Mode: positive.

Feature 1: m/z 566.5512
(236.2376,0.02)
(252.2687,0.09) (C17H34N+)
(264.2686,1.00) (C18H34N+)
(282.2796,0.15) (C18H36NO+)
(284.2938,0.01)
(428.8856,0.01)
(530.5240,0.01)
(548.5384,0.07) (C36H70NO2+ (H2O lost))
What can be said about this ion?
Cer 18:1;O2/18:0, C36H71NO3, [M+H]+; ceramide by its class-specific fragments.

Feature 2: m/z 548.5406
(236.2374,0.08) (C16H30N+)
(252.2686,0.11) (C17H34N+)
(254.2477,0.01)
(264.2686,1.00) (C18H34N+)
(282.2791,0.14) (C18H36NO+)
(284.2942,0.02)
(530.5280,0.02)
(548.5408,0.07) (C36H70NO2+ precursor)
Which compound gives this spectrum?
[M+H-H2O]+ of Cer 18:1;O2/18:0, C36H71NO3 (rule-based lipid annotation).

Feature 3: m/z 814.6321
(86.0965,0.02)
(184.0734,1.00) (C5H15NO4P+)
(814.6348,0.03) (C46H89NO8P+ precursor)
What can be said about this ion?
[M+H]+ of PC 38:2, C46H88NO8P.

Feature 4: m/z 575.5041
(67.0544,0.11) (C5H7+)
(81.0701,0.27) (C6H9+)
(83.0855,0.18) (C6H11+)
(95.0854,0.16) (C7H11+)
(97.1014,0.12) (C7H13+)
(109.1014,0.15) (C8H13+)
(121.1011,0.21) (C9H13+)
(135.1169,0.17) (C10H15+)
(339.2889,0.17) (C21H39O3+)
(575.5029,1.00) (C37H67O4+ precursor)
Identity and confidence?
Composition C37H67O4+; not identified further.

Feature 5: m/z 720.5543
(59.0496,0.05) (C3H7O+)
(147.9911,0.05)
(184.0730,0.50) (C5H15NO4P+)
(219.1055,0.05)
(282.2805,0.05) (C18H36NO+)
(372.1047,0.05)
(535.3042,0.05)
(553.2905,0.05)
(579.5353,1.00) (C37H71O4+ (C2H8NO4P lost))
(588.9000,0.05)
Best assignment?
Composition C39H79NO8P+; not identified further.

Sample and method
Sample origin: Homo sapiens
Instrument: Thermo Q Exactive Orbitrap
Run details: strain: LNCaP AI; extract: butanol-methanol (1:1); material: LNCaP AI cells; method: positive polarity, reversed-phase C18; chromatography: Reversed phase; Acquity CSH C18 (100 x 2.1mm, 1.7um)
Project: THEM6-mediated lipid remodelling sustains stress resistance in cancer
